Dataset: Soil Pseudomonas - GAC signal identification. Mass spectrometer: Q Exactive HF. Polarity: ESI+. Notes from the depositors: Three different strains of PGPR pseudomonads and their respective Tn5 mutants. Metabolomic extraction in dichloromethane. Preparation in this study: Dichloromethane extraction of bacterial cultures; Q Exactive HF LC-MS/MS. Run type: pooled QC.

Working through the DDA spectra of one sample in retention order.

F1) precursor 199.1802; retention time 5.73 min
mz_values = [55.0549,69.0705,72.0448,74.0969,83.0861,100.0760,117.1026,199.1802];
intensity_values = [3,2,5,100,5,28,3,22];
ann = ["","","C3H6NO+","C4H12N+","C6H11+","C5H10NO+ loss of C6H13N","","C11H23N2O+ precursor"]
Which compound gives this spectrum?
Likely formula C11H22N2O ([M+H]+, ion C11H23N2O+). Likely class: Organic carbonic acids and derivatives.
Candidates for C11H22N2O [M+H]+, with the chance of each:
- 3-cyclohexyl-1,1-diethylurea, CCN(CC)C(=O)NC1CCCCC1 0.20
- none of these 0.80

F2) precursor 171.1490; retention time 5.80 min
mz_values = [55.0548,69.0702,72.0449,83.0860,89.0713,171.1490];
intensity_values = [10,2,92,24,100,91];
ann = ["C4H7+","","C3H6NO+ loss of C6H13N","C6H11+ loss of C3H8N2O","C3H9N2O+ loss of C6H10","C9H19N2O+ precursor"]
What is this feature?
Likely formula C9H18N2O ([M+H]+, ion C9H19N2O+).
Candidates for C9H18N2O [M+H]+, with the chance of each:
- 3-Cyclohexyl-1,1-dimethylurea, CN(C)C(=O)NC1CCCCC1 0.28
- none of these 0.72

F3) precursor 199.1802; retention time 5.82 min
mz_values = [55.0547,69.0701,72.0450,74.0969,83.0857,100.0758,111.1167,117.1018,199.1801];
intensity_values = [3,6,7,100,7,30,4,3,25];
ann = ["","C5H9+","C3H6NO+","C4H12N+","C6H11+","C5H10NO+ loss of C6H13N","","","C11H23N2O+ precursor"]
Best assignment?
Likely formula C11H22N2O ([M+H]+, ion C11H23N2O+). Likely class: Organic carbonic acids and derivatives.
Candidates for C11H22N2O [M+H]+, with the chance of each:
- 3-cyclohexyl-1,1-diethylurea, CCN(CC)C(=O)NC1CCCCC1 0.20
- none of these 0.80

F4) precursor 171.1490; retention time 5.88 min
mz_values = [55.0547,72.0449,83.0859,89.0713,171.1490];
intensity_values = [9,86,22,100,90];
ann = ["C4H7+","C3H6NO+ loss of C6H13N","C6H11+ loss of C3H8N2O","C3H9N2O+ loss of C6H10","C9H19N2O+ precursor"]
Best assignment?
Likely formula C9H18N2O ([M+H]+, ion C9H19N2O+).
Candidates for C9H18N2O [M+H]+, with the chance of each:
- 3-Cyclohexyl-1,1-dimethylurea, CN(C)C(=O)NC1CCCCC1 0.28
- none of these 0.72

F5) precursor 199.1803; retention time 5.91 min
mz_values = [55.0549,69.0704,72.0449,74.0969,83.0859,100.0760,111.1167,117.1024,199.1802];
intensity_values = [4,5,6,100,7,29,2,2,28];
ann = ["","C5H9+","C3H6NO+","C4H12N+","C6H11+","C5H10NO+ loss of C6H13N","","","C11H23N2O+ precursor"]
What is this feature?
Likely formula C11H22N2O ([M+H]+, ion C11H23N2O+). Likely class: Organic carbonic acids and derivatives.
Candidates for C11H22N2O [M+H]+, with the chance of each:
- 3-cyclohexyl-1,1-diethylurea, CCN(CC)C(=O)NC1CCCCC1 0.20
- none of these 0.80

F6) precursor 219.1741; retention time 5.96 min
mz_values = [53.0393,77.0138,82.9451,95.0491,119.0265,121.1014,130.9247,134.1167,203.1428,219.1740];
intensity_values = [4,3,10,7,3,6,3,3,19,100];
ann = ["C4H5+","","","C6H7O+","","C9H13+ loss of C6H10O","","","C14H19O+ loss of CH4","C15H23O+ precursor"]
Which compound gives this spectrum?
The ion is C15H23O+.
Candidates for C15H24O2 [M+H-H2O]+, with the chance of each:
- 3,5-Di-tert-butyl-4-hydroxybenzyl alcohol, CC(C)(C)c1cc(CO)cc(C(C)(C)C)c1O 0.30
- none of these 0.70

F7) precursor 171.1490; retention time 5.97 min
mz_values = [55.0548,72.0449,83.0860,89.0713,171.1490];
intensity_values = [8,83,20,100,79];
ann = ["C4H7+","C3H6NO+ loss of C6H13N","C6H11+ loss of C3H8N2O","C3H9N2O+ loss of C6H10","C9H19N2O+ precursor"]
Identity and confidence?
Likely formula C9H18N2O ([M+H]+, ion C9H19N2O+).
Candidates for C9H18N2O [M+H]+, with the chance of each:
- 3-Cyclohexyl-1,1-dimethylurea, CN(C)C(=O)NC1CCCCC1 0.28
- none of these 0.72

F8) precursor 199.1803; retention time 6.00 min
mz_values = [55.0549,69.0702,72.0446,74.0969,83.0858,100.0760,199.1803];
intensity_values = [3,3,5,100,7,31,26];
ann = ["","","C3H6NO+","C4H12N+","C6H11+","C5H10NO+ loss of C6H13N","C11H23N2O+ precursor"]
Annotation?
Likely formula C11H22N2O ([M+H]+, ion C11H23N2O+). Likely class: Organic carbonic acids and derivatives.
Candidates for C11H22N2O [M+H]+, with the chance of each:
- 3-cyclohexyl-1,1-diethylurea, CCN(CC)C(=O)NC1CCCCC1 0.20
- none of these 0.80

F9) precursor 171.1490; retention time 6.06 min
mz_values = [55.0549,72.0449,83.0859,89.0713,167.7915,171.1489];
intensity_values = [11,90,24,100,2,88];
ann = ["C4H7+","C3H6NO+ loss of C6H13N","C6H11+ loss of C3H8N2O","C3H9N2O+ loss of C6H10","","C9H19N2O+ precursor"]
Identity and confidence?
Likely formula C9H18N2O ([M+H]+, ion C9H19N2O+).
Candidates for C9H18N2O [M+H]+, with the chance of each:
- 3-Cyclohexyl-1,1-dimethylurea, CN(C)C(=O)NC1CCCCC1 0.28
- none of these 0.72

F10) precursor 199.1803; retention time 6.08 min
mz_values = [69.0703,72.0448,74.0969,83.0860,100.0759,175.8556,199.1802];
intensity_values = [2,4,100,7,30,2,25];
ann = ["","","C4H12N+","C6H11+","C5H10NO+ loss of C6H13N","","C11H23N2O+ precursor"]
Best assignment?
Likely formula C11H22N2O ([M+H]+, ion C11H23N2O+). Likely class: Organic carbonic acids and derivatives.
Candidates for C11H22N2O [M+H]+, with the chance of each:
- 3-cyclohexyl-1,1-diethylurea, CCN(CC)C(=O)NC1CCCCC1 0.20
- none of these 0.80

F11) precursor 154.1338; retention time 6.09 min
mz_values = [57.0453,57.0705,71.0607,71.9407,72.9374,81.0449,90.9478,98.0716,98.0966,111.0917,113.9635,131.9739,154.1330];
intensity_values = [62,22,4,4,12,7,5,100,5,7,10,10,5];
ann = ["C2H5N2+ loss of C6H11N","C4H9+ loss of C4H7N3","","","","C4H5N2+ loss of C4H11N","","C4H8N3+ loss of C4H8","C6H12N+ loss of C2H4N2","C6H11N2+ loss of C2H5N","","","C8H16N3+ precursor"]
Which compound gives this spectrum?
Likely formula C8H15N3 ([M+H]+, ion C8H16N3+).

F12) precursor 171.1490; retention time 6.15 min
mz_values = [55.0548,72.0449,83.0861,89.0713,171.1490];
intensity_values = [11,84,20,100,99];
ann = ["C4H7+","C3H6NO+ loss of C6H13N","C6H11+ loss of C3H8N2O","C3H9N2O+ loss of C6H10","C9H19N2O+ precursor"]
Identity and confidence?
Likely formula C9H18N2O ([M+H]+, ion C9H19N2O+).
Candidates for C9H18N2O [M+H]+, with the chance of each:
- 3-Cyclohexyl-1,1-dimethylurea, CN(C)C(=O)NC1CCCCC1 0.28
- none of these 0.72

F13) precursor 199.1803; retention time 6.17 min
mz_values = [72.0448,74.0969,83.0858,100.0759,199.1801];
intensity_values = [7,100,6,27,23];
ann = ["C3H6NO+","C4H12N+","C6H11+","C5H10NO+ loss of C6H13N","C11H23N2O+ precursor"]
Best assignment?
Likely formula C11H22N2O ([M+H]+, ion C11H23N2O+). Likely class: Organic carbonic acids and derivatives.
Candidates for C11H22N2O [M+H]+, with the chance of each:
- 3-cyclohexyl-1,1-diethylurea, CCN(CC)C(=O)NC1CCCCC1 0.20
- none of these 0.80

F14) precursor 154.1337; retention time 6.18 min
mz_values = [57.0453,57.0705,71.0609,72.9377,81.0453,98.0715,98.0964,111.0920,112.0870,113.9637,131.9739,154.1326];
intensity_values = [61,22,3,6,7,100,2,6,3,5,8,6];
ann = ["C2H5N2+ loss of C6H11N","C4H9+ loss of C4H7N3","","","C4H5N2+ loss of C4H11N","C4H8N3+ loss of C4H8","","C6H11N2+ loss of C2H5N","","","","C8H16N3+ precursor"]
Identity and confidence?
Likely formula C8H15N3 ([M+H]+, ion C8H16N3+).

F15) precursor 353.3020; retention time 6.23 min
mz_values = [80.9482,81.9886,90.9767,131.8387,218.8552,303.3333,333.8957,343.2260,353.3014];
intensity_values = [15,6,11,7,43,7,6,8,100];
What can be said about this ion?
Unassigned.

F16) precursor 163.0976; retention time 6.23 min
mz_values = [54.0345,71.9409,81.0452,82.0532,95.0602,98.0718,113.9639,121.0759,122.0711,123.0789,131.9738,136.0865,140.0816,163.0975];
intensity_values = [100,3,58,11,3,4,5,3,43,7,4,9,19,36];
ann = ["C3H4N+","","C4H5N2+ loss of C4H6N2","","","","","","C6H8N3+ loss of C2H3N","","","C7H10N3+ loss of HCN","","C8H11N4+ precursor"]
Which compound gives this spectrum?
The ion is C8H11N4+.

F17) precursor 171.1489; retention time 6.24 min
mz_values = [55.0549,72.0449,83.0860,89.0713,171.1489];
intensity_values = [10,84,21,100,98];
ann = ["C4H7+","C3H6NO+ loss of C6H13N","C6H11+ loss of C3H8N2O","C3H9N2O+ loss of C6H10","C9H19N2O+ precursor"]
What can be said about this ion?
Likely formula C9H18N2O ([M+H]+, ion C9H19N2O+).
Candidates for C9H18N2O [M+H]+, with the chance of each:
- 3-Cyclohexyl-1,1-dimethylurea, CN(C)C(=O)NC1CCCCC1 0.28
- none of these 0.72

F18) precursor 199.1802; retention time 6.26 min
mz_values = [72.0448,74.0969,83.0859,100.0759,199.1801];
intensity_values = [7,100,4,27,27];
ann = ["C3H6NO+","C4H12N+","C6H11+","C5H10NO+ loss of C6H13N","C11H23N2O+ precursor"]
Annotation?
Likely formula C11H22N2O ([M+H]+, ion C11H23N2O+). Likely class: Organic carbonic acids and derivatives.
Candidates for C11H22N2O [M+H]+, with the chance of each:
- 3-cyclohexyl-1,1-diethylurea, CCN(CC)C(=O)NC1CCCCC1 0.20
- none of these 0.80

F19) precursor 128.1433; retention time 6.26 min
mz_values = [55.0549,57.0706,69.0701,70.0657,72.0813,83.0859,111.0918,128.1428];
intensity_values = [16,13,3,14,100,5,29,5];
ann = ["C4H7+ loss of C4H11N","C4H9+ loss of C4H9N","","C4H8N+ loss of C4H10","C4H10N+ loss of C4H8","C6H11+ loss of C2H7N","","C8H18N+ precursor"]
What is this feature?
Likely formula C8H17N ([M+H]+, ion C8H18N+). Likely class: Organonitrogen compounds.

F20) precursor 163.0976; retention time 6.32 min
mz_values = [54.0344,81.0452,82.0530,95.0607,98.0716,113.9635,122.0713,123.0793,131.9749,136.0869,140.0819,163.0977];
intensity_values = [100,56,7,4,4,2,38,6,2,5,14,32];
ann = ["C3H4N+","C4H5N2+ loss of C4H6N2","","","C4H8N3+ loss of C4H3N","","C6H8N3+ loss of C2H3N","","","C7H10N3+ loss of HCN","","C8H11N4+ precursor"]
Annotation?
The ion is C8H11N4+.

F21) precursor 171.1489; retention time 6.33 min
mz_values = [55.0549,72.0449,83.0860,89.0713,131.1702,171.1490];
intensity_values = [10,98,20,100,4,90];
ann = ["C4H7+","C3H6NO+ loss of C6H13N","C6H11+ loss of C3H8N2O","C3H9N2O+ loss of C6H10","","C9H19N2O+ precursor"]
Annotation?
Likely formula C9H18N2O ([M+H]+, ion C9H19N2O+).
Candidates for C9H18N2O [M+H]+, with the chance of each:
- 3-Cyclohexyl-1,1-dimethylurea, CN(C)C(=O)NC1CCCCC1 0.28
- none of these 0.72

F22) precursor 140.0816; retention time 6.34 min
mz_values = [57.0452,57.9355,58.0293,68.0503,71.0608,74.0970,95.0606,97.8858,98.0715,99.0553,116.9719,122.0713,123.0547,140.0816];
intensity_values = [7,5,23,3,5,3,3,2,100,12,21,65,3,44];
ann = ["C2H5N2+ loss of C4H5NO","","C2H4NO+ loss of C4H6N2","","C3H7N2+ loss of C3H3NO","","","","C4H8N3+ loss of C2H2O","C4H7N2O+ loss of C2H3N","","C6H8N3+ loss of H2O","","C6H10N3O+ precursor"]
What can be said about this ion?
The ion is C6H10N3O+. Likely class: Organonitrogen compounds.

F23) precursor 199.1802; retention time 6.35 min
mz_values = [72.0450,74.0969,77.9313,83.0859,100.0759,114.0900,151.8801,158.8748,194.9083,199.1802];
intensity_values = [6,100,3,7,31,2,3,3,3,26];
ann = ["C3H6NO+","C4H12N+","","C6H11+","C5H10NO+ loss of C6H13N","","","","","C11H23N2O+ precursor"]
Identity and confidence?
Likely formula C11H22N2O ([M+H]+, ion C11H23N2O+). Likely class: Organic carbonic acids and derivatives.
Candidates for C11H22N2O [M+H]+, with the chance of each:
- 3-cyclohexyl-1,1-diethylurea, CCN(CC)C(=O)NC1CCCCC1 0.20
- none of these 0.80

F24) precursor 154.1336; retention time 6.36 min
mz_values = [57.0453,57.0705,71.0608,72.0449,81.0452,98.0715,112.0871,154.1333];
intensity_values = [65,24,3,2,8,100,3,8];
ann = ["C2H5N2+ loss of C6H11N","C4H9+ loss of C4H7N3","","","C4H5N2+ loss of C4H11N","C4H8N3+ loss of C4H8","","C8H16N3+ precursor"]
Annotation?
Likely formula C8H15N3 ([M+H]+, ion C8H16N3+).

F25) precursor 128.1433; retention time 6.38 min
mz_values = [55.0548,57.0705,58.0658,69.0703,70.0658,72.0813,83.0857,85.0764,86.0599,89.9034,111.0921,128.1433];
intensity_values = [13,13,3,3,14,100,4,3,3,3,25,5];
ann = ["C4H7+ loss of C4H11N","C4H9+ loss of C4H9N","","","C4H8N+ loss of C4H10","C4H10N+ loss of C4H8","","","","","","C8H18N+ precursor"]
What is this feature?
Likely formula C8H17N ([M+H]+, ion C8H18N+). Likely class: Organonitrogen compounds.

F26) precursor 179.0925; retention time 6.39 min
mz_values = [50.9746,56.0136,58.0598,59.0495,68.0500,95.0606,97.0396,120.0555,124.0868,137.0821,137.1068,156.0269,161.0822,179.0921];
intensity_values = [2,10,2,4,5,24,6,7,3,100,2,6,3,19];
ann = ["","C2H2NO+","","","C4H6N+","C5H7N2+ loss of C3H4N2O","C4H5N2O+ loss of C4H6N2","C6H6N3+ loss of C2H5NO","","C6H9N4+ loss of C2H2O","","","","C8H11N4O+ precursor"]
What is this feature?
The ion is C8H11N4O+.

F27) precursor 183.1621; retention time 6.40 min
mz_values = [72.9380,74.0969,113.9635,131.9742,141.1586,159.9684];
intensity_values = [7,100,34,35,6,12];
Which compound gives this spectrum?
No confident match or formula.

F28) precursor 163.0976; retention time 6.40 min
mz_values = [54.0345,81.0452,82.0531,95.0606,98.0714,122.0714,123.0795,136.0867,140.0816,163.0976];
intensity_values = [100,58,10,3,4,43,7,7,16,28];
ann = ["C3H4N+","C4H5N2+ loss of C4H6N2","","","C4H8N3+ loss of C4H3N","C6H8N3+ loss of C2H3N","","C7H10N3+ loss of HCN","","C8H11N4+ precursor"]
Annotation?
The ion is C8H11N4+.

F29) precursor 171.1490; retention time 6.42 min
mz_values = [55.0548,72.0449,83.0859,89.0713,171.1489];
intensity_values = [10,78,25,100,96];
ann = ["C4H7+","C3H6NO+ loss of C6H13N","C6H11+ loss of C3H8N2O","C3H9N2O+ loss of C6H10","C9H19N2O+ precursor"]
What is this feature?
Likely formula C9H18N2O ([M+H]+, ion C9H19N2O+).
Candidates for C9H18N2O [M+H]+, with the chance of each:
- 3-Cyclohexyl-1,1-dimethylurea, CN(C)C(=O)NC1CCCCC1 0.28
- none of these 0.72
